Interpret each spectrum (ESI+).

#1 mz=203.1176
53.0419=9
81.0355=3
91.0553=4 = C7H7+
94.0654=9 = C6H8N+
107.0615=3 = C6H7N2+
117.0598=3
118.0628=4
119.0608=3 = C7H7N2+
121.0759=5 = C7H9N2+
132.0795=3
133.0758=4 = C8H9N2+
135.0915=66 = C8H11N2+
145.0755=5 = C9H9N2+
146.0833=3
147.0926=6 = C9H11N2+
158.0832=5
159.0901=19
160.0989=7 = C10H12N2+•
173.1077=14 = C11H13N2+
174.1152=7 = C11H14N2+•
175.1216=6
203.1170=100 = C12H15N2O+ precursor
Identity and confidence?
Ion C12H15N2O+, likely [M+H]+ of C12H14N2O; structure open. Elutes at 16.8 min.
Structure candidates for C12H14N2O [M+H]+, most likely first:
- 0.51 2-(furan-2-ylmethyl)-3,5,6-trimethylpyrazine, Cc1nc(C)c(Cc2ccco2)nc1C
- 0.49 none of these

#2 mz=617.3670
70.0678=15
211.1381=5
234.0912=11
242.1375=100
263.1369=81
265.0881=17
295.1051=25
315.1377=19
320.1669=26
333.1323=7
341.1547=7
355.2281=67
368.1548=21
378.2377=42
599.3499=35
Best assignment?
No annotation. Elutes at 16.8 min.

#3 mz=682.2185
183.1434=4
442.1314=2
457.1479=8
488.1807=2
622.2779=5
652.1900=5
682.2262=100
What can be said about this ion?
Not annotated. Elutes at 16.9 min.

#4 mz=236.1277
67.0546=10 = C5H7+
69.0370=6
77.0420=5
81.0353=4
86.0643=11
87.0481=5
91.0519=5
93.0698=4 = C7H9+
95.0883=8
96.0478=2
103.0567=20
120.0806=100 = C8H10N+
123.0749=4
123.0851=3
136.0796=2
151.0757=5 = C9H11O2+
164.0699=66 = C9H10NO2+
Which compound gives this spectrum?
Ion C13H18NO3+, likely [M+H]+ of C13H17NO3; structure open. Elutes at 16.9 min.
Structure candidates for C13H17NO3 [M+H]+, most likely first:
- 0.04 2-(2-methylpropanoylamino)-3-phenylpropanoic acid, CC(C)C(=O)NC(Cc1ccccc1)C(=O)O
- 0.04 Phe-C4:0, CCCC(=O)NC(Cc1ccccc1)C(=O)O
- 0.03 ethyl 2-acetamido-3-phenylpropanoate, CCOC(=O)C(Cc1ccccc1)NC(C)=O
- 0.89 none of these

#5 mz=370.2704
55.0549=4
70.0663=86 = C4H8N+
72.0829=19
84.0446=11 = C4H6NO+
86.0971=42 = C5H12N+
129.0647=9 = C5H9N2O2+
146.1172=29 = C7H16NO2+
160.1345=25 = C8H18NO2+
162.0466=6
165.1343=4
169.1390=6
177.0636=4
183.1487=100 = C10H19N2O+
197.1288=30 = C10H17N2O2+
211.1284=7
211.1455=43 = C11H19N2O2+
250.1030=4
251.0983=3
273.2072=8 = C15H29O4+
273.2248=7
352.2174=4
370.2741=15 = C19H36N3O4+ precursor
Identity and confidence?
Ion C19H36N3O4+, likely [M+H]+ of C19H35N3O4; structure open. Elutes at 16.9 min.

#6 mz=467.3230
69.0730=3
70.0661=32 = C4H8N+
86.0974=10 = C5H12N+
144.1017=69 = C7H14NO2+
183.1500=93 = C10H19N2O+
211.1452=100 = C11H19N2O2+
257.1883=47
279.1986=8
324.2301=79
449.3414=6
Identity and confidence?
Ion C24H43N4O5+, likely [M+H]+ of C24H42N4O5; structure open. Elutes at 17.1 min.

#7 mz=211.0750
53.0419=16
77.0405=26
81.0351=62
103.0555=16
115.0552=32 = C9H7+
126.0471=8
127.0546=28 = C10H7+
128.0623=46 = C10H8+•
129.0696=25 = C10H9+
131.0485=8 = C9H7O+
139.0530=12 = C11H7+
141.0703=13 = C11H9+
151.0538=15 = C12H7+
152.0614=52 = C12H8+•
153.0698=99 = C12H9+
154.0776=37 = C12H10+•
155.0854=44 = C12H11+
164.0630=10 = C13H8+•
165.0706=54 = C13H9+
168.0570=12 = C12H8O+•
181.0665=11
183.0811=100 = C13H11O+
What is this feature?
Composition C14H11O2+; not identified further. Elutes at 17.1 min.

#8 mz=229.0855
51.0281=5
53.0427=9
77.0412=20
81.0353=43
103.0560=10
115.0556=28
127.0552=29 = C10H7+
128.0631=39 = C10H8+•
129.0704=20 = C10H9+
139.0538=8 = C11H7+
141.0716=11
151.0543=9 = C12H7+
152.0624=46 = C12H8+•
153.0706=75 = C12H9+
154.0788=23 = C12H10+•
155.0859=44 = C12H11+
164.0647=8
165.0707=52 = C13H9+
168.0574=9
181.0658=8 = C13H9O+
183.0814=100 = C13H11O+
211.0760=16 = C14H11O2+
Annotation?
Ion C14H13O3+, likely [M+H]+ of C14H12O3; structure open. Elutes at 17.1 min.

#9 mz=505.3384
86.0935=31
120.0821=60
189.1014=8 = C11H13N2O+
199.1841=30
227.1691=8
233.1591=86 = C9H21N4O3+
245.1888=85
261.1590=100 = C15H21N2O2+
278.2907=5
291.1115=10
307.1028=5 = C13H15N4O5+
309.1776=20
374.2564=44
385.1473=22
505.3417=51 = C27H45N4O5+ precursor
What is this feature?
Ion C27H45N4O5+, likely [M+H]+ of C27H44N4O5; structure open. Elutes at 17.1 min.

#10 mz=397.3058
67.0546=11 = C5H7+
72.0850=10
81.0676=6
117.0700=6 = C9H9+
133.0979=6 = C5H13N2O2+
147.0778=22
150.0931=7
171.1145=13
175.1166=20
185.0890=17
194.1169=7 = C11H16NO2+
199.1081=6 = C9H15N2O3+
206.1180=6 = C12H16NO2+
253.1701=7
255.1698=19 = C13H23N2O3+
273.1893=12
290.2137=19
344.2594=55 = C22H34NO2+
361.2681=14
361.2847=100 = C22H37N2O2+
362.2664=17 = C22H36NO3+
379.2928=94 = C22H39N2O3+
Identity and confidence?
Ion C22H41N2O4+, likely [M+H]+ of C22H40N2O4; structure open. Elutes at 17.2 min.
Structure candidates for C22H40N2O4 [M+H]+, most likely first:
- 0.17 CCCCCC(O)C=CC1C(O)CC(=O)C1CCCCC(=O)NCCCCN (in silico)
- 0.04 CCC(O)C=CC1C(O)CC(=O)C1CCCCCCCC(=O)NCCCCN (in silico)
- 0.79 none of these

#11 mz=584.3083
70.0661=32 = C4H8N+
86.1008=5
116.0693=9
196.0472=3
197.1338=13 = C15H17+
217.1338=100 = C13H17N2O+
239.1389=18 = C12H19N2O3+
245.1290=61 = C14H17N2O2+
263.1472=10
294.1747=4
322.1758=64 = C16H24N3O4+
322.1938=16
325.1288=3
352.3412=3
360.1917=88 = C19H26N3O4+
369.1517=3
441.2467=44
441.2650=15
469.2015=4
469.2466=60 = C25H33N4O5+
494.1354=4
584.3086=56 = C30H42N5O7+ precursor
What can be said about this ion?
Ion C30H42N5O7+, likely [M+H]+ of C30H41N5O7; structure open. Class: Polypeptides. Elutes at 17.3 min.

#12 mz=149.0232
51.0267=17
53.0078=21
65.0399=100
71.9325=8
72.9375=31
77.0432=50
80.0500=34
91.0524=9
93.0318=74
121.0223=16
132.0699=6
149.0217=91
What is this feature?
Unknown. Elutes at 17.3 min.

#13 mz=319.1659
69.0719=8
77.0376=7 = C6H5+
86.0961=12 = C5H12N+
91.0548=29 = C7H7+
98.0951=13
103.0568=10
105.0695=14 = C8H9+
115.0562=10
117.0580=17 = C8H7N+•
120.0828=48
130.0647=32 = C9H8N+
132.0813=100 = C9H10N+
144.1022=100 = C7H14NO2+
160.0761=18 = C10H10NO+
178.0863=73 = C10H12NO2+
189.1017=78 = C11H13N2O+
200.1438=8 = C14H18N+
203.0874=7
217.0989=40 = C12H13N2O2+
273.1562=76
301.1404=9
303.1286=7
What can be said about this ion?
Ion C17H23N2O4+, likely [M+H]+ of C17H22N2O4; structure open. Class: Carboxylic acids and derivatives. Elutes at 17.3 min.

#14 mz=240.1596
57.0338=6 = C3H5O+
67.0598=16
72.9371=15
73.0308=7
81.0682=4
82.0655=14 = C5H8N+
85.0265=11
89.0564=4
97.0310=8
109.1008=41 = C8H13+
166.1217=20 = C10H16NO+
166.1267=10
180.9536=5
194.1574=71
207.9684=11
222.1502=100 = C13H20NO2+
Identity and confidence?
Composition C13H22NO3+; not identified further. Elutes at 17.4 min.
Structure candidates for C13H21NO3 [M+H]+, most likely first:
- 0.14 C=CCNC(=O)C1CCC(C)(C(=O)O)C1(C)C
- 0.86 none of these

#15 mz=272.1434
139.0551=2 = C11H7+
151.0574=2
152.0634=1
165.0608=2
166.0653=4 = C12H8N+
167.0739=3 = C12H9N+•
178.0577=2
178.0708=1
202.0778=3 = C16H10+•
203.0925=1
215.0842=4 = C17H11+
216.0934=1
241.0874=4
242.0962=5 = C18H12N+
243.1040=26 = C18H13N+•
244.1135=7 = C18H14N+
254.0933=2
255.1089=1
255.3123=1
256.1125=27 = C19H14N+
270.1285=5
272.1431=100 = C20H18N+ precursor
Annotation?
Ion C20H18N+, likely [M+H]+ of C20H17N; structure open. Class: Indoles and derivatives. Elutes at 17.5 min.

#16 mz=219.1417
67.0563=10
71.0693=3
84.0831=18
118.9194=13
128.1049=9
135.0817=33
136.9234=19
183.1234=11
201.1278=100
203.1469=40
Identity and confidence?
No confident match or formula. Elutes at 17.5 min.

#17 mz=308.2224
94.0662=7 = C6H8N+
122.0601=23 = C7H8NO+
123.0680=12 = C7H9NO+•
135.0696=4
136.0761=35 = C8H10NO+
137.0847=5
148.0764=3
149.0849=3
150.0924=5 = C9H12NO+
162.0923=3
178.1228=5 = C11H16NO+
179.1305=17 = C11H17NO+•
190.1237=3
192.1379=17 = C12H18NO+
206.1552=6 = C13H20NO+
262.2175=21 = C17H28NO+
272.2050=2
290.2122=100 = C18H28NO2+
308.2231=98 = C18H30NO3+ precursor
Best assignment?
Ion C18H30NO3+, likely [M+H]+ of C18H29NO3; structure open. Class: Pyridines and derivatives. Elutes at 17.5 min.

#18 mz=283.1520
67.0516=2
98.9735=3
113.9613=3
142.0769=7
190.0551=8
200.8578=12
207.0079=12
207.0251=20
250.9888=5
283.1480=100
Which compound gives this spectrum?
No annotation. Elutes at 17.6 min.

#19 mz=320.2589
134.0952=1
146.0591=1
147.0649=2
148.0740=2
150.0947=1
161.0840=5 = C10H11NO+•
162.0908=24 = C10H12NO+
163.0978=3
174.0918=1
175.0998=1
176.1056=9
177.1154=9 = C11H15NO+•
190.1205=7
204.1405=1
218.1600=1
233.0472=1
286.2191=3
302.2467=33 = C20H32NO+
320.2590=100 = C20H34NO2+ precursor
Which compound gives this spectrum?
Ion C20H34NO2+, likely [M+H]+ of C20H33NO2; structure open. Elutes at 17.6 min.

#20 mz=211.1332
55.0209=15
55.0565=25
65.0414=13
67.0548=47 = C5H7+
77.0403=50
79.0546=65 = C6H7+
81.0699=94 = C6H9+
91.0548=100 = C7H7+
93.0682=22
95.0837=13
97.0640=12 = C6H9O+
105.0684=43
119.0841=33
128.0621=24 = C10H8+•
129.0678=31
131.0858=15 = C10H11+
133.0963=11
142.0784=14 = C11H10+•
147.1160=42 = C11H15+
157.0982=24
165.1243=11
175.1095=14
Annotation?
Composition C12H19O3+; not identified further. Elutes at 17.7 min.

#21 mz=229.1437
55.0576=18
67.0567=34
69.0726=15
77.0406=25
79.0556=56
81.0709=68 = C6H9+
91.0554=72 = C7H7+
93.0711=23 = C7H9+
97.0664=14
105.0709=46 = C8H9+
119.0856=50 = C9H11+
121.1013=16 = C9H13+
123.1155=25
128.0620=19 = C10H8+•
129.0697=38 = C10H9+
131.0854=14 = C10H11+
133.1010=17 = C10H13+
147.1160=100 = C11H15+
157.0984=44
165.1252=28
175.1101=46
211.1302=36
Best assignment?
Ion C12H21O4+, likely [M+H]+ of C12H20O4; structure open. Elutes at 17.7 min.

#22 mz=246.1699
67.0567=16
69.0714=7
79.0554=22 = C6H7+
81.0707=38 = C6H9+
91.0555=31 = C7H7+
93.0702=8 = C7H9+
97.0661=8
105.0705=28 = C8H9+
107.0863=8 = C8H11+
119.0870=28
121.1011=14 = C9H13+
123.1163=16 = C9H15+
128.0612=8
129.0692=16 = C10H9+
133.1018=9 = C10H13+
142.0782=9
147.1167=100 = C11H15+
157.1010=26 = C12H13+
165.1269=46 = C11H17O+
175.1123=40 = C12H15O+
193.1209=15 = C12H17O2+
211.1326=89 = C12H19O3+
Annotation?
Ion C12H24NO4+, likely [M+NH4]+ of C12H20O4; structure open. Elutes at 17.7 min.

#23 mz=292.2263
81.0347=2
106.0648=2 = C7H8N+
107.0728=7 = C7H9N+•
119.0732=1
120.0810=16 = C8H10N+
121.0879=2
132.0804=2
133.0763=3
134.0971=3 = C9H12N+
146.0975=2
148.1123=1
163.1363=5
176.1429=11 = C12H18N+
190.0975=3
190.1590=3 = C13H20N+
204.1116=2
246.1570=4
246.2193=12
274.2163=53 = C18H28NO+
292.2270=100 = C18H30NO2+ precursor
Annotation?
Ion C18H30NO2+, likely [M+H]+ of C18H29NO2; structure open. Elutes at 17.7 min.

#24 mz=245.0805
70.0659=10
77.0411=9
102.0478=7
103.0537=8 = C8H7+
115.0531=10 = C9H7+
120.0770=8
127.0550=45 = C10H7+
128.0620=100 = C10H8+•
129.0694=38 = C10H9+
131.0524=16
139.0533=21 = C11H7+
145.0651=11 = C10H9O+
151.0360=16
157.0638=58 = C11H9O+
173.0562=16
174.0625=10
185.0588=18 = C12H9O2+
189.0923=14 = C12H13O2+
202.0550=7
216.0754=7
217.0875=9 = C13H13O3+
245.0818=17 = C14H13O4+ precursor
What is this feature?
Ion C14H13O4+, likely [M+H]+ of C14H12O4; structure open. Elutes at 17.8 min.

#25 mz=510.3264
67.0581=9
81.0697=12 = C6H9+
85.0283=9 = C4H5O2+
93.0668=11
95.0855=14 = C7H11+
107.0857=10 = C8H11+
121.1048=16
125.0954=13 = C8H13O+
135.1159=21 = C10H15+
151.1098=21
155.1032=15
159.1097=10
171.1025=12 = C9H15O3+
191.1443=11 = C13H19O+
195.1374=65 = C12H19O2+
213.1495=21 = C12H21O3+
259.2078=10
277.2145=100 = C18H29O2+
295.2321=62
339.1796=27
357.1909=12
492.2613=11
What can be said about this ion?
Composition C24H48NO10+; not identified further. Elutes at 17.9 min.

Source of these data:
Source given for the study: vinegar
Acquired on: Agilent 5977B,  TripleTOF5600
Material: commercial vinegar
Study: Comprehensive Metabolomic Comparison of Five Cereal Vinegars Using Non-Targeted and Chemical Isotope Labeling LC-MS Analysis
